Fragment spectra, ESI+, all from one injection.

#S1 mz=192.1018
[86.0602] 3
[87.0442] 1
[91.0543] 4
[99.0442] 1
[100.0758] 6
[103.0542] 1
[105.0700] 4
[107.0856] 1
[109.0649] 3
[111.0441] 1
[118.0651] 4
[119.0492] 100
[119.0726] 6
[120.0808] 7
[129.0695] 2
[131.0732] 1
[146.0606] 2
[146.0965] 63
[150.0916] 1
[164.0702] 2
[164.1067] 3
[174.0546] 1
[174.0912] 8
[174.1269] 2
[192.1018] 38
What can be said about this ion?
Ion formula C11H14NO2+; adduct and structure open. Possibly formed in the source. Eluted at 132 s.
Peaks: m/z 100.0758 C5H10NO+ loss of C6H4O; m/z 105.0700 C8H9+ loss of C3H5NO2; m/z 118.0651 C8H8N+ loss of C3H6O2; m/z 119.0492 C8H7O+ loss of C3H7NO; m/z 120.0808 C8H10N+ loss of C3H4O2; m/z 146.0965 C10H12N+ loss of CH2O2; m/z 174.0912 C11H12NO+ loss of H2O; m/z 192.1018 C11H14NO2+ precursor

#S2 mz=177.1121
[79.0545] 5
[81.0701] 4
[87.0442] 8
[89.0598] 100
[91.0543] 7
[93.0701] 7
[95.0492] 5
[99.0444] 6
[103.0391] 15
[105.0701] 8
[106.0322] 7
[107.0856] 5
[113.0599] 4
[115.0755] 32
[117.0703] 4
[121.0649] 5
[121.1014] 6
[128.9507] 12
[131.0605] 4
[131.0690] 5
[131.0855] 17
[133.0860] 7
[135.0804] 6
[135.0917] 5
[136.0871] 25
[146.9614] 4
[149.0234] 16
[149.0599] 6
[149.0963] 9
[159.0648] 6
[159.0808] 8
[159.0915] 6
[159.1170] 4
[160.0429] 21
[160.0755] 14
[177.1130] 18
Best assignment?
Ion formula C8H17O4+; adduct and structure open. Eluted at 151 s.
Peaks: m/z 79.0545 C6H7+ loss of C2H10O4; m/z 87.0442 C4H7O2+ loss of C4H10O2; m/z 89.0598 C4H9O2+ loss of C4H8O2; m/z 91.0543 C7H7+ loss of CH10O4; m/z 93.0701 C7H9+ loss of CH8O4; m/z 95.0492 C6H7O+ loss of C2H10O3; m/z 99.0444 C5H7O2+ loss of C3H10O2; m/z 103.0391 C4H7O3+ loss of C4H10O; m/z 105.0701 C8H9+ loss of H8O4; m/z 113.0599 C6H9O2+ loss of C2H8O2; m/z 115.0755 C6H11O2+ loss of C2H6O2; m/z 133.0860 C6H13O3+ loss of C2H4O; m/z 177.1130 C8H17O4+ precursor

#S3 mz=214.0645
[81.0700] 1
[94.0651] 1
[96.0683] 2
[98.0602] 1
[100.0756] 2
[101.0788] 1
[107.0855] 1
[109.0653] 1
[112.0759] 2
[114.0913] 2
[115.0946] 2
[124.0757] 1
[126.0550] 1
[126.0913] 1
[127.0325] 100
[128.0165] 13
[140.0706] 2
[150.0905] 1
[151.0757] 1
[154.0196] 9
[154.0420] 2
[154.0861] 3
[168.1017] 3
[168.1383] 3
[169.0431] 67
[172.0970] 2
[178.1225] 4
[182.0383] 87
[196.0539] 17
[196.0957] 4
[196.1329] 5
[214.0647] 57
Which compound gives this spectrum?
Tentative composition C8H12N3O2S+. Eluted at 166 s.
Peaks: m/z 127.0325 C5H7N2S+ loss of C3H5NO2; m/z 128.0165 C5H6NOS+ loss of C3H6N2O; m/z 169.0431 C7H9N2OS+ loss of CH3NO; m/z 182.0383 C7H8N3OS+ loss of CH4O; m/z 196.0539 C8H10N3OS+ loss of H2O; m/z 214.0647 C8H12N3O2S+ precursor

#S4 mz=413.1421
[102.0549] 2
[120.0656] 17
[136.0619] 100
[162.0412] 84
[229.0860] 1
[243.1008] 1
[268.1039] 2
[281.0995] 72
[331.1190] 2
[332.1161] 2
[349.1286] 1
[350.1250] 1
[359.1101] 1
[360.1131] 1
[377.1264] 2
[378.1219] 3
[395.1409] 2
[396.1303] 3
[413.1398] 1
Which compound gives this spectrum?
[M+H]+ of N6-Threonylcarbamoyladenosine (C15H20N6O8); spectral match. n1(C2OC(CO)C(O)C2O)cnc2c(NC(=O)NC(C(=O)O)C(C)O)ncnc21. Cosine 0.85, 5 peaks. Eluted at 182 s.
Peaks: m/z 102.0549 C4H8NO2+; m/z 120.0656 C4H10NO3+ (*NC(C(=O)O)C(C)O); m/z 136.0619 C5H6N5+ protonated adenine; m/z 162.0412 C6H4N5O+; m/z 281.0995 C10H13N6O4+ (*n1cnc2c(NC(=O)NC(C(=O)O)C(C)O)ncnc21); m/z 413.1398 C15H21N6O8+ precursor

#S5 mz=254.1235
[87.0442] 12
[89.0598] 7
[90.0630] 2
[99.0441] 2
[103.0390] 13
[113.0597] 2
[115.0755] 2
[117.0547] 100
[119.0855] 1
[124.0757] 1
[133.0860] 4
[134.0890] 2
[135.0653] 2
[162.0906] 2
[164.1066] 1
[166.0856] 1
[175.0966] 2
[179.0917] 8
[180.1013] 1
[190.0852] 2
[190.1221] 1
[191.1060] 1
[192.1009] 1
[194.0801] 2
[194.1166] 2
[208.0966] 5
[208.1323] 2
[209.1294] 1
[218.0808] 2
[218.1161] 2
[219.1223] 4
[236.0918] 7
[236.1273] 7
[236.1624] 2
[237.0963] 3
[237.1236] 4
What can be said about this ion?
Likely formula C9H16O7 ([M+NH4]+, ion C9H20NO7+). Eluted at 185 s.
Peaks: m/z 87.0442 C4H7O2+; m/z 89.0598 C4H9O2+; m/z 103.0390 C4H7O3+; m/z 117.0547 C5H9O3+; m/z 179.0917 C7H15O5+ loss of C2H5NO2

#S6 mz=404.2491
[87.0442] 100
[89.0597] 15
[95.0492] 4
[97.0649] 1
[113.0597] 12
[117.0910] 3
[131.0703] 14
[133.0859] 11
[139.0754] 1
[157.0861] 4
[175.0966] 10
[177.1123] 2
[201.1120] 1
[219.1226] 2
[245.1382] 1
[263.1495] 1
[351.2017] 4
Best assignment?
Ion formula C16H38NO10+; adduct and structure open. Another ion of the same compound would help confirm this. Eluted at 201 s.
Peaks: m/z 87.0442 C4H7O2+; m/z 89.0597 C4H9O2+; m/z 113.0597 C6H9O2+; m/z 131.0703 C6H11O3+; m/z 133.0859 C6H13O3+; m/z 175.0966 C8H15O4+

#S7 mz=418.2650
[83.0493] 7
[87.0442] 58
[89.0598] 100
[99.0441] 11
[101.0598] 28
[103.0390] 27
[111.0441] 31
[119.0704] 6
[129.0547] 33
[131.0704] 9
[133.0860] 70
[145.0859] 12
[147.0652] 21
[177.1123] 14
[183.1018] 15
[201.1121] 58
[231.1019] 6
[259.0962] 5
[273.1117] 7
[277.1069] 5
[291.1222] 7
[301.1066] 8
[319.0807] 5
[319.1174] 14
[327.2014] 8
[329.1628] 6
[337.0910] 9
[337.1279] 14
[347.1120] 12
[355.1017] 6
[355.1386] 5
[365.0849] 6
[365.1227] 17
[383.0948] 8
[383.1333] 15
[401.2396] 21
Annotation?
Likely formula C17H36O10 ([M+NH4]+, ion C17H40NO10+). Eluted at 202 s.
Peaks: m/z 83.0493 C5H7O+; m/z 87.0442 C4H7O2+; m/z 89.0598 C4H9O2+; m/z 99.0441 C5H7O2+; m/z 101.0598 C5H9O2+; m/z 103.0390 C4H7O3+; m/z 111.0441 C6H7O2+; m/z 119.0704 C5H11O3+; m/z 129.0547 C6H9O3+; m/z 131.0704 C6H11O3+; m/z 133.0860 C6H13O3+; m/z 145.0859 C7H13O3+; m/z 147.0652 C6H11O4+; m/z 177.1123 C8H17O4+; m/z 183.1018 C10H15O3+; m/z 201.1121 C10H17O4+; m/z 327.2014 C14H31O8+ loss of C3H9NO2; m/z 401.2396 C17H37O10+ loss of NH3

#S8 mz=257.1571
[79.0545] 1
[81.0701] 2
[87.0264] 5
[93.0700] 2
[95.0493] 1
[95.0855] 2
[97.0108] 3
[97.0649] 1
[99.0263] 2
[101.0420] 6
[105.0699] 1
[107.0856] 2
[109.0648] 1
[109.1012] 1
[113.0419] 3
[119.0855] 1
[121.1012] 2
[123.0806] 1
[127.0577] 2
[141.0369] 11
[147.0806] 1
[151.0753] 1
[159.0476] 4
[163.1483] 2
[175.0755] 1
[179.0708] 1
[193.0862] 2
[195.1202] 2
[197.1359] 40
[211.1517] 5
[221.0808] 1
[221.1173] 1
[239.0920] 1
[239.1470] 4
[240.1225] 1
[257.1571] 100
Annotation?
Ion formula C14H25O2S+; adduct and structure open. Eluted at 209 s.
Peaks: m/z 81.0701 C6H9+; m/z 87.0264 C4H7S+; m/z 93.0700 C7H9+; m/z 95.0855 C7H11+; m/z 97.0108 C5H5S+; m/z 101.0420 C5H9S+; m/z 113.0419 C6H9S+; m/z 121.1012 C9H13+; m/z 141.0369 C7H9OS+; m/z 159.0476 C7H11O2S+ loss of C7H14; m/z 163.1483 C12H19+ loss of C2H6O2S; m/z 195.1202 C12H19S+ loss of C2H6O2; m/z 197.1359 C12H21S+ loss of C2H4O2; m/z 211.1517 C13H23S+ loss of CH2O2; m/z 239.1470 C14H23OS+ loss of H2O; m/z 257.1571 C14H25O2S+ precursor

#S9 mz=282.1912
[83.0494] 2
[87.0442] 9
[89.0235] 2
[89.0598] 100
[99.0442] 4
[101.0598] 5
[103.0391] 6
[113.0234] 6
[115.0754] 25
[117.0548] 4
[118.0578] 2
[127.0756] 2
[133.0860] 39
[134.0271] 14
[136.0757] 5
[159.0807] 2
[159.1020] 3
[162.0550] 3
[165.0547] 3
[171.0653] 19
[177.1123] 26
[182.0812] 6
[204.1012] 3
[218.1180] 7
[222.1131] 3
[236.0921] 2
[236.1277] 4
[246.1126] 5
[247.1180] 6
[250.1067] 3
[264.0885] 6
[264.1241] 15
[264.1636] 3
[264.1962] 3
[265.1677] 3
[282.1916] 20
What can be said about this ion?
Likely formula C12H24O6 ([M+NH4]+, ion C12H28NO6+). Eluted at 215 s.
Peaks: m/z 87.0442 C4H7O2+; m/z 89.0598 C4H9O2+; m/z 101.0598 C5H9O2+; m/z 103.0391 C4H7O3+; m/z 113.0234 C5H5O3+; m/z 115.0754 C6H11O2+; m/z 133.0860 C6H13O3+; m/z 177.1123 C8H17O4+; m/z 282.1916 C12H28NO6+ precursor

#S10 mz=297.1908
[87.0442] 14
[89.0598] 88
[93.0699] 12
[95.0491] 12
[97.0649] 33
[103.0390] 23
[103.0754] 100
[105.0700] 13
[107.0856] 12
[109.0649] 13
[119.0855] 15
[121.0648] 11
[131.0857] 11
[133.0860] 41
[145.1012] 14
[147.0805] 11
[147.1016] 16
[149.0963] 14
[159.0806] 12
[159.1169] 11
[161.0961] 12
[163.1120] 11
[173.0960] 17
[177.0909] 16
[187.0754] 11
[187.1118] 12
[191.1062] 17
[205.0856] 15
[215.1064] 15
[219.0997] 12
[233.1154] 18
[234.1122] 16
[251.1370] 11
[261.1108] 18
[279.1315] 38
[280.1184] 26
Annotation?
Likely formula C13H28O7 ([M+H]+, ion C13H29O7+). Eluted at 225 s.
Possible structures for C13H28O7 [M+H]+ (probability): hexaethylene glycol monomethyl ether, COCCOCCOCCOCCOCCOCCO 46%; other 54%
Peaks: m/z 87.0442 C4H7O2+; m/z 89.0598 C4H9O2+; m/z 93.0699 C7H9+; m/z 95.0491 C6H7O+; m/z 97.0649 C6H9O+; m/z 103.0390 C4H7O3+; m/z 103.0754 C5H11O2+; m/z 105.0700 C8H9+; m/z 107.0856 C8H11+; m/z 109.0649 C7H9O+; m/z 119.0855 C9H11+; m/z 121.0648 C8H9O+; m/z 131.0857 C10H11+; m/z 133.0860 C6H13O3+; m/z 145.1012 C11H13+; m/z 147.0805 C10H11O+; m/z 147.1016 C7H15O3+; m/z 149.0963 C10H13O+; m/z 159.0806 C11H11O+; m/z 159.1169 C12H15+; m/z 161.0961 C11H13O+; m/z 163.1120 C11H15O+

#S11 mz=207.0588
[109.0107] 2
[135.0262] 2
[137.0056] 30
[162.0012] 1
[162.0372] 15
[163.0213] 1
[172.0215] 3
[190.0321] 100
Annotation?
Ion formula C10H11N2OS+; adduct and structure open. Eluted at 231 s.
Peaks: m/z 137.0056 C7H5OS+ loss of C3H6N2; m/z 162.0372 C9H8NS+ loss of CH3NO; m/z 190.0321 C10H8NOS+ loss of NH3

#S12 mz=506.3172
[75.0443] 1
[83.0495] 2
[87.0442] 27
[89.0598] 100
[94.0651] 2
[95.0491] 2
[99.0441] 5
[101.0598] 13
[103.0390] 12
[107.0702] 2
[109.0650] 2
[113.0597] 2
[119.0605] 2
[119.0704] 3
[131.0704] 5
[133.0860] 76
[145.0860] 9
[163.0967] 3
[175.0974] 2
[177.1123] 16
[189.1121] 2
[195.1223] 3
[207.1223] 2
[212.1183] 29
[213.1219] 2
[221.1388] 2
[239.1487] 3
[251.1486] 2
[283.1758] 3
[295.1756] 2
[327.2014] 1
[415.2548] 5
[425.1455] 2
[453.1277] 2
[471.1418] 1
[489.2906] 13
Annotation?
Likely formula C21H44O12 ([M+NH4]+, ion C21H48NO12+). Eluted at 231 s.
Possible structures for C21H44O12 [M+NH4]+ (probability): OCCOCCOCCOCCOCCOCC(O)COCCOCCOCCOCCO (in silico) 6%; OCCOCCOCCOCCOCCOCCOCC(O)COCCOCCOCCO (in silico) 6%; other 88%
Peaks: m/z 87.0442 C4H7O2+; m/z 89.0598 C4H9O2+; m/z 99.0441 C5H7O2+; m/z 101.0598 C5H9O2+; m/z 103.0390 C4H7O3+; m/z 131.0704 C6H11O3+; m/z 133.0860 C6H13O3+; m/z 145.0860 C7H13O3+; m/z 177.1123 C8H17O4+; m/z 415.2548 C18H39O10+ loss of C3H9NO2; m/z 489.2906 C21H45O12+ loss of NH3

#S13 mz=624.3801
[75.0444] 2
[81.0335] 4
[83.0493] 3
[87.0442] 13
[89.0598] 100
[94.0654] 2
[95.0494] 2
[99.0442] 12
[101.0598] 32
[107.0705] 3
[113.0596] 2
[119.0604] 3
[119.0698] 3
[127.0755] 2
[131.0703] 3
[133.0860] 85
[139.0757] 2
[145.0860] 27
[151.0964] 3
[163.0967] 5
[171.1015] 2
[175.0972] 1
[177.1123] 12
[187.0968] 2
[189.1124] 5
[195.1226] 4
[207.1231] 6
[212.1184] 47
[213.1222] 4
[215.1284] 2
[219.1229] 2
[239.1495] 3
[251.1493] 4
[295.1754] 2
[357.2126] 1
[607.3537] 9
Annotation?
Likely formula C26H54O15 ([M+NH4]+, ion C26H58NO15+). Eluted at 240 s.
Peaks: m/z 87.0442 C4H7O2+; m/z 89.0598 C4H9O2+; m/z 99.0442 C5H7O2+; m/z 101.0598 C5H9O2+; m/z 133.0860 C6H13O3+; m/z 145.0860 C7H13O3+; m/z 163.0967 C7H15O4+; m/z 177.1123 C8H17O4+; m/z 189.1124 C9H17O4+; m/z 195.1226 C8H19O5+; m/z 207.1231 C9H19O5+; m/z 607.3537 C26H55O15+ loss of NH3

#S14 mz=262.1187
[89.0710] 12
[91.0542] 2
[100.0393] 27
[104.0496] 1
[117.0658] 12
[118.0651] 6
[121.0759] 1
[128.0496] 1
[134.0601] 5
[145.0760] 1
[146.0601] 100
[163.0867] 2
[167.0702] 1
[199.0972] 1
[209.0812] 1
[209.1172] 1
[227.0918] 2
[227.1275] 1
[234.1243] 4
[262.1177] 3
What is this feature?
Likely formula C13H15N3O3 ([M+H]+, ion C13H16N3O3+). Eluted at 246 s.
Peaks: m/z 89.0710 C3H9N2O+; m/z 100.0393 C4H6NO2+; m/z 117.0658 C4H9N2O2+; m/z 118.0651 C8H8N+; m/z 134.0601 C8H8NO+; m/z 146.0601 C9H8NO+; m/z 262.1177 C13H16N3O3+ precursor

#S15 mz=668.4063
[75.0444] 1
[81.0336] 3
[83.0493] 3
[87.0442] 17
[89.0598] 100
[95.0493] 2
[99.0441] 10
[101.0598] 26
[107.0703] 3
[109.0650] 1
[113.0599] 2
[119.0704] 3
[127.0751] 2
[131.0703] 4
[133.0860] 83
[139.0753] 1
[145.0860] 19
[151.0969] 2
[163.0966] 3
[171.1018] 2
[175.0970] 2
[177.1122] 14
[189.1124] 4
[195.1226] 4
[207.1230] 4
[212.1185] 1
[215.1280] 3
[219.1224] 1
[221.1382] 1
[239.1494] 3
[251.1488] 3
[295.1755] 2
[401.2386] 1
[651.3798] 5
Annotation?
Likely formula C28H58O16 ([M+NH4]+, ion C28H62NO16+). Eluted at 251 s.
Peaks: m/z 87.0442 C4H7O2+; m/z 89.0598 C4H9O2+; m/z 99.0441 C5H7O2+; m/z 101.0598 C5H9O2+; m/z 133.0860 C6H13O3+; m/z 145.0860 C7H13O3+; m/z 177.1122 C8H17O4+; m/z 189.1124 C9H17O4+; m/z 195.1226 C8H19O5+; m/z 651.3798 C28H59O16+ loss of NH3

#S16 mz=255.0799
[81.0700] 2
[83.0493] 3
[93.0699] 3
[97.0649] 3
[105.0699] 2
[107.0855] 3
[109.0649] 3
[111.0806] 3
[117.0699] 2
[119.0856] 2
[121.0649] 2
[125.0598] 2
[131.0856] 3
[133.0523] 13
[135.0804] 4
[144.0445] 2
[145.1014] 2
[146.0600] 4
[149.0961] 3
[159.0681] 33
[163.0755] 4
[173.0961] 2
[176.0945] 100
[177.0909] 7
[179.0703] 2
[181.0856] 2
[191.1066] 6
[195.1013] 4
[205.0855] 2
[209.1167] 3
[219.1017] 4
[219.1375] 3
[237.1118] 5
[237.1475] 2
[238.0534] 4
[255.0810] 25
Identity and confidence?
Likely formula C11H14N2O3S ([M+H]+, ion C11H15N2O3S+). Eluted at 255 s.
Peaks: m/z 133.0523 C8H7NO+•; m/z 135.0804 C9H11O+; m/z 146.0600 C9H8NO+; m/z 159.0681 C10H9NO+•; m/z 176.0945 C10H12N2O+•; m/z 177.0909 C11H13O2+ loss of H2N2OS; m/z 255.0810 C11H15N2O3S+ precursor

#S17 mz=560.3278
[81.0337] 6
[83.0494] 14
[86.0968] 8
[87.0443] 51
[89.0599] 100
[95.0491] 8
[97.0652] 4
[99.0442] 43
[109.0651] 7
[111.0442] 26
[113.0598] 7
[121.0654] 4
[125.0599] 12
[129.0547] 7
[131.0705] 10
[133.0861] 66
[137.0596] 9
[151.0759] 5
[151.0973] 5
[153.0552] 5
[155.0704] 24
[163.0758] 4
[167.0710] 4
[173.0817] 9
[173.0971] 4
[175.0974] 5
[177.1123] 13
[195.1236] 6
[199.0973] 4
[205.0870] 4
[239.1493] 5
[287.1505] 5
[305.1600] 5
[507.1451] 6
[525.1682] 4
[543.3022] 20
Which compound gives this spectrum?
Likely formula C24H46O13 ([M+NH4]+, ion C24H50NO13+). Eluted at 258 s.
Peaks: m/z 81.0337 C5H5O+; m/z 83.0494 C5H7O+; m/z 87.0443 C4H7O2+; m/z 89.0599 C4H9O2+; m/z 95.0491 C6H7O+; m/z 97.0652 C6H9O+; m/z 99.0442 C5H7O2+; m/z 109.0651 C7H9O+; m/z 111.0442 C6H7O2+; m/z 113.0598 C6H9O2+; m/z 121.0654 C8H9O+; m/z 125.0599 C7H9O2+; m/z 129.0547 C6H9O3+; m/z 131.0705 C6H11O3+; m/z 133.0861 C6H13O3+; m/z 137.0596 C8H9O2+; m/z 151.0759 C9H11O2+; m/z 151.0973 C6H15O4+; m/z 153.0552 C8H9O3+; m/z 155.0704 C8H11O3+; m/z 163.0758 C10H11O2+; m/z 173.0817 C8H13O4+; m/z 175.0974 C8H15O4+; m/z 177.1123 C8H17O4+; m/z 195.1236 C8H19O5+; m/z 239.1493 C10H23O6+; m/z 305.1600 C14H25O7+; m/z 543.3022 C24H47O13+ loss of NH3

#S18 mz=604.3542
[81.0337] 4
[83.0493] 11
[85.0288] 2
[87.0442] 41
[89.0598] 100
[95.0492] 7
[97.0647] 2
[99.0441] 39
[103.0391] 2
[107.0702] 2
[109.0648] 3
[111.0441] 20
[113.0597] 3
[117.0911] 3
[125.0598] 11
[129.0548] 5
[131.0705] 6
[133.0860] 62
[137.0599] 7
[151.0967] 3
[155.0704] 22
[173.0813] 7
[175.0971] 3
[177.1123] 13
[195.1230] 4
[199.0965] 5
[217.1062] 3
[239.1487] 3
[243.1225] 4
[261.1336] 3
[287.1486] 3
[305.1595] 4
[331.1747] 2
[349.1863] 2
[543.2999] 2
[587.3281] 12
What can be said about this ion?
Likely formula C26H50O14 ([M+NH4]+, ion C26H54NO14+). Eluted at 262 s.
Peaks: m/z 83.0493 C5H7O+; m/z 87.0442 C4H7O2+; m/z 89.0598 C4H9O2+; m/z 95.0492 C6H7O+; m/z 99.0441 C5H7O2+; m/z 111.0441 C6H7O2+; m/z 125.0598 C7H9O2+; m/z 129.0548 C6H9O3+; m/z 131.0705 C6H11O3+; m/z 133.0860 C6H13O3+; m/z 137.0599 C8H9O2+; m/z 155.0704 C8H11O3+; m/z 173.0813 C8H13O4+; m/z 177.1123 C8H17O4+; m/z 199.0965 C10H15O4+; m/z 243.1225 C12H19O5+; m/z 305.1595 C14H25O7+; m/z 587.3281 C26H51O14+ loss of NH3

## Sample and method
Source given for the study: environmental samples
Mass spectrometer: Q Exactive
Preparation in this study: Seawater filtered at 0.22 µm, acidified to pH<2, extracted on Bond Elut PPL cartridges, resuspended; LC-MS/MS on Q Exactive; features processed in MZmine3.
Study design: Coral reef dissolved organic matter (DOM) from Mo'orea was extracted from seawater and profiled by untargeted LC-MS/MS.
Material: seawater DOM (PPL extract)
Setting: coral reef, Mo'orea
Method: Q Exactive LC-MS/MS, PPL extract
Data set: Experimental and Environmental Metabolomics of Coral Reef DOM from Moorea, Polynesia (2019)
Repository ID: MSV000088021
